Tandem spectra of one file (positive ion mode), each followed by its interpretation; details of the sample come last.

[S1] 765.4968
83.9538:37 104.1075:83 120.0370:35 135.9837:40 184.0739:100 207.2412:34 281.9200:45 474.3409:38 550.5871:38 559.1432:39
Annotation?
Unassigned. Elutes at 1143 s.

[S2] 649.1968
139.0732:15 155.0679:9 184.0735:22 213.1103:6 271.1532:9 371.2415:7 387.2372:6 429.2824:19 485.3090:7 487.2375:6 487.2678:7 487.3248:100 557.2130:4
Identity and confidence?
Not annotated. Elutes at 1137 s.

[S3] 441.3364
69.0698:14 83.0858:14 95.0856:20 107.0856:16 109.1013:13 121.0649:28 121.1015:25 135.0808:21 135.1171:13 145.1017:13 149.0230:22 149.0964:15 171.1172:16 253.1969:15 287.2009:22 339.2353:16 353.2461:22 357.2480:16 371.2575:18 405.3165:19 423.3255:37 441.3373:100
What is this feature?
Ion formula C29H45O3+; adduct and structure open. Elutes at 1182 s.
Peak formulas, by exact mass: 69.0698 C5H9+; 83.0858 C6H11+; 95.0856 C7H11+; 107.0856 C8H11+; 109.1013 C8H13+; 121.0649 C8H9O+; 121.1015 C9H13+; 135.0808 C9H11O+; 135.1171 C10H15+; 145.1017 C11H13+; 149.0230 C8H5O3+; 149.0964 C10H13O+; 171.1172 C13H15+; 287.2009 C19H27O2+; 371.2575 C24H35O3+ (C5H10 lost); 423.3255 C29H43O2+ (H2O lost); 441.3373 C29H45O3+ (precursor)

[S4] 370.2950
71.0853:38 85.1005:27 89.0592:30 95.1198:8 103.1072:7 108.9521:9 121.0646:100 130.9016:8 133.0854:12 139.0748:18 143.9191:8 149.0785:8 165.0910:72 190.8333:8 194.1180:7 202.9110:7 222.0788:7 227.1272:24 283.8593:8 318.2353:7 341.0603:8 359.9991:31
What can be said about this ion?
Ion formula C21H40NO4+; adduct and structure open. Elutes at 1172 s.
Peak formulas, by exact mass: 71.0853 C5H11+; 85.1005 C6H13+; 121.0646 C8H9O+; 139.0748 C8H11O2+; 165.0910 C10H13O2+; 194.1180 C11H16NO2+; 227.1272 C12H19O4+

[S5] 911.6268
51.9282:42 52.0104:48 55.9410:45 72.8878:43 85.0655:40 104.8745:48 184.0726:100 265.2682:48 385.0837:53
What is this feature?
No annotation. Elutes at 1160 s.

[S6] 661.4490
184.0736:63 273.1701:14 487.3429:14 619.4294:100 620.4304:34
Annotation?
Unknown. Elutes at 1146 s.

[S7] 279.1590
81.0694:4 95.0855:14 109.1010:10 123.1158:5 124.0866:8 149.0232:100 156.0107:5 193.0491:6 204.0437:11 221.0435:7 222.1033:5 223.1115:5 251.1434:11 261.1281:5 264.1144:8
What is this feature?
C16H23O4+; most likely C16H22O4 as [M+H]+. No structure assigned. Likely class: Benzene and substituted derivatives. Elutes at 1156 s.
Chance of each structure for C16H22O4 [M+H]+: Octyl hydrogen phthalate, CCCCCCCCOC(=O)c1ccccc1C(=O)O (24%); Dibutyl phthalate, CCCCOC(=O)c1ccccc1C(=O)OCCCC (10%); Diisobutyl phthalate, CC(C)COC(=O)c1ccccc1C(=O)OCC(C)C (4%); not listed (62%)
Peak formulas, by exact mass: 81.0694 C6H9+; 95.0855 C7H11+; 109.1010 C8H13+; 123.1158 C9H15+; 149.0232 C8H5O3+; 193.0491 C10H9O4+ (C6H14 lost)

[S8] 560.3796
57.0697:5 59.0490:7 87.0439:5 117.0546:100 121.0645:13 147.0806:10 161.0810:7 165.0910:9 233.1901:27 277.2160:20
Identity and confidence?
C29H54NO9+; most likely C29H50O9 as [M+NH4]+. No structure assigned. Likely class: Benzene and substituted derivatives. Elutes at 1180 s.
Chance of each structure for C29H50O9 [M+NH4]+: COC(=O)COCCOCCOCCOCCOCCOCCOc1ccc(C(C)(C)CC(C)(C)C)cc1 (in silico) (22%); CCCCCCCCc1ccc(OCCOCCOCCOCCOCCOCCOCC(=O)OC)cc1 (4%); not listed (74%)
Peak formulas, by exact mass: 57.0697 C4H9+; 59.0490 C3H7O+; 87.0439 C4H7O2+; 117.0546 C5H9O3+; 121.0645 C8H9O+; 147.0806 C10H11O+; 161.0810 C7H13O4+; 165.0910 C10H13O2+; 233.1901 C16H25O+; 277.2160 C18H29O2+

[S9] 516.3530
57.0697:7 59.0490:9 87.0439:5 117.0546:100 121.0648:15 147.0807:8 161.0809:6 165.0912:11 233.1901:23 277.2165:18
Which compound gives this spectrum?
C27H50NO8+; most likely C27H46O8 as [M+NH4]+. No structure assigned. Elutes at 1184 s.
Chance of each structure for C27H46O8 [M+NH4]+: COC(=O)COCCOCCOCCOCCOCCOc1ccc(C(C)(C)CC(C)(C)C)cc1 (in silico) (23%); not listed (77%)
Peak formulas, by exact mass: 57.0697 C4H9+; 59.0490 C3H7O+; 87.0439 C4H7O2+; 117.0546 C5H9O3+; 121.0648 C8H9O+; 147.0807 C10H11O+; 161.0809 C7H13O4+; 165.0912 C10H13O2+; 233.1901 C16H25O+; 277.2165 C18H29O2+

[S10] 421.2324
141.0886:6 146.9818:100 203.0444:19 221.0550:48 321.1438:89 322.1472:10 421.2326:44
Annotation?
C18H39NaO7P+; most likely C18H39O7P as [M+Na]+. No structure assigned. Likely class: Organic phosphoric acids and derivatives. Elutes at 1133 s.
Chance of each structure for C18H39O7P [M+Na]+: Tri(butoxyethyl)phosphate, CCCCOCCOP(=O)(OCCOCCCC)OCCOCCCC (17%); not listed (83%)
Peak formulas, by exact mass: 141.0886 C6H14NaO2+; 146.9818 C2H5NaO4P+; 203.0444 C6H13NaO4P+; 221.0550 C6H15NaO5P+; 321.1438 C12H27NaO6P+; 421.2326 C18H39NaO7P+ (precursor)

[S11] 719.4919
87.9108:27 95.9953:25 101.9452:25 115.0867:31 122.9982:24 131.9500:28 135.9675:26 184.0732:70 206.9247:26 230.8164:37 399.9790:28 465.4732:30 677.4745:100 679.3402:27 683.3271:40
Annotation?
No annotation. Elutes at 1177 s.

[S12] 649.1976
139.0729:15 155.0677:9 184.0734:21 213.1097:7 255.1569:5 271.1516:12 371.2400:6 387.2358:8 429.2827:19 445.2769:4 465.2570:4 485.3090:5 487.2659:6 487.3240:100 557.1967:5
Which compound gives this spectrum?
No annotation. Elutes at 1136 s.

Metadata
Source given for the study: environmental samples
MS platform: Q Exactive
Preparation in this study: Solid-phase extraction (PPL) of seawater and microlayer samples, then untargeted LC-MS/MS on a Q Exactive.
Material: total organic matter
Extract: solid-phase extraction (PPL)
Setting: seaspray mesocosm
Dataset: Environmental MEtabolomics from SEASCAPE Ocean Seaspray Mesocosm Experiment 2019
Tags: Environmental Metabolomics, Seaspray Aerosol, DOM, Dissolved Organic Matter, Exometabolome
